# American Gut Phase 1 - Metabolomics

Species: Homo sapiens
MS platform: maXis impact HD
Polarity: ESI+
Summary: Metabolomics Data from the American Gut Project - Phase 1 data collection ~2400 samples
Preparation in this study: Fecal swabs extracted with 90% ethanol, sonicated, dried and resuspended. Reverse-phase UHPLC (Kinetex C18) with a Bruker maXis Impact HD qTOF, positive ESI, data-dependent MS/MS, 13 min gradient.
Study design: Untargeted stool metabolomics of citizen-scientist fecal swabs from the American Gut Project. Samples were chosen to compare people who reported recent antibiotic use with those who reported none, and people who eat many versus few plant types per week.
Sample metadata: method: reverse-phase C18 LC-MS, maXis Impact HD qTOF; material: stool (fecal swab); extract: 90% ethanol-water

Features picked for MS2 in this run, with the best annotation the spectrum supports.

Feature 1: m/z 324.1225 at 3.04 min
{"mz_values": [80.0514, 89.0584, 103.0370, 131.0703, 155.0974, 164.0700, 177.1060, 182.0808, 205.0887, 236.0714, 248.0744, 250.0840, 251.0540, 263.0853, 266.0786, 267.0826, 280.0957, 281.1070, 283.1063, 292.0965, 294.0746, 295.0864, 306.1345, 307.0822, 308.0903, 309.1018, 310.1015, 324.1231], "intensity_values": [32, 138, 90, 38, 44, 71, 30, 37, 39, 47, 45, 41, 34, 35, 140, 41, 164, 32, 38, 104, 119, 33, 35, 42, 400, 207, 65, 999], "ion": ["", "", "", "C6H11O3+", "", "C9H10NO2+", "", "C9H12NO3+", "", "C15H10NO2+ loss of C4H8O2", "", "", "", "", "", "", "C17H14NO3+ loss of C2H4O", "", "", "C18H14NO3+ loss of CH4O", "C17H12NO4+ loss of C2H6", "", "", "", "C18H14NO4+ loss of CH4", "", "", "precursor"]}
Ion formula C19H18NO4+; adduct and structure open. (p = 0.99)

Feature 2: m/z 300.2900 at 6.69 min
{"mz_values": [81.0684, 83.0861, 85.1004, 97.1000, 109.1006, 111.1161, 123.1146, 125.1328, 141.1262, 142.1347, 151.1466, 153.1266, 161.1336, 197.1846, 207.1802, 221.1917, 239.2303, 240.2303, 245.2272, 253.2503, 258.2783, 263.2388, 281.2444, 282.2773, 283.2633, 284.2662, 298.3437, 300.2891], "intensity_values": [28, 20, 16, 46, 25, 51, 38, 13, 44, 13, 16, 14, 18, 16, 19, 13, 14, 43, 18, 30, 14, 30, 29, 55, 155, 32, 14, 999], "ion": ["", "C6H11+", "C6H13+", "C7H13+", "C8H13+", "C8H15+", "", "C9H17+", "C9H17O+", "", "", "C10H17O+", "", "", "", "", "", "C15H30NO+ loss of C3H8O", "", "", "C16H36NO+ loss of C2H2O", "", "", "C18H36NO+ loss of H2O", "C18H35O2+ loss of NH3", "", "", "precursor"]}
Ion formula C18H38NO2+; adduct and structure open. (p = 1.00).
Chance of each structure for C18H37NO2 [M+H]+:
Palmitoylethanolamide, CCCCCCCCCCCCCCCC(=O)NCCO, p=10%
not listed, p=90%

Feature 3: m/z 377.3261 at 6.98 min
{"mz_values": [85.1031, 87.0427, 89.0589, 99.1165, 107.0670, 123.1176, 127.1530, 133.0854, 134.0894, 141.1616, 151.0959, 152.0980, 159.1109, 171.0638, 177.1103, 195.1220, 244.2021, 255.2301, 256.2344, 271.2633, 317.1683, 317.2073, 332.3097, 333.2993, 375.1708, 375.2254, 375.3054, 377.3242], "intensity_values": [65, 56, 999, 129, 94, 49, 80, 561, 65, 59, 131, 61, 61, 75, 236, 831, 84, 218, 70, 194, 61, 61, 56, 101, 56, 51, 51, 959], "ion": ["", "", "", "C7H15+", "", "C9H15+", "", "", "", "", "C6H15O4+", "", "", "", "", "C8H19O5+", "", "", "", "C17H35O2+", "", "", "", "C19H41O4+ loss of C2H4O", "", "", "", "precursor"]}
Ion C21H45O5+, likely [M+H]+ of C21H44O5; structure open. Likely class: Organooxygen compounds. (p = 0.96).
Chance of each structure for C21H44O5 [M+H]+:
2-[2-[2-(2-tridecoxyethoxy)ethoxy]ethoxy]ethanol, CCCCCCCCCCCCCOCCOCCOCCOCCO, p=48%
not listed, p=52%

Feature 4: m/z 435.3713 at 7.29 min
{"mz_values": [85.1007, 89.0590, 97.0977, 98.9819, 133.0834, 134.0837, 141.1657, 151.0959, 155.1803, 177.1124, 195.1232, 221.1391, 239.1065, 239.1480, 240.1530, 241.2531, 258.0676, 269.2444, 285.2710, 317.2430, 317.9760, 320.1301, 326.2765, 377.2671, 391.3407, 433.2549, 433.2978, 435.3681], "intensity_values": [65, 776, 64, 318, 631, 47, 36, 86, 37, 245, 64, 159, 47, 608, 62, 57, 37, 62, 174, 65, 44, 43, 41, 69, 63, 49, 65, 999], "ion": ["C6H13+", "", "", "", "", "", "", "C6H15O4+", "", "", "C8H19O5+", "", "", "C10H23O6+", "", "C16H33O+", "", "", "", "", "", "", "", "", "C22H47O5+ loss of C2H4O", "", "", "precursor"]}
Ion C24H51O6+, likely [M+H]+ of C24H50O6; structure open. Likely class: Organooxygen compounds. (p = 0.94).
Chance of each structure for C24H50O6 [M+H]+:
CCCCCCCCCCCCCCOCCOCCOCCOCCOCCO, p=47%
not listed, p=53%
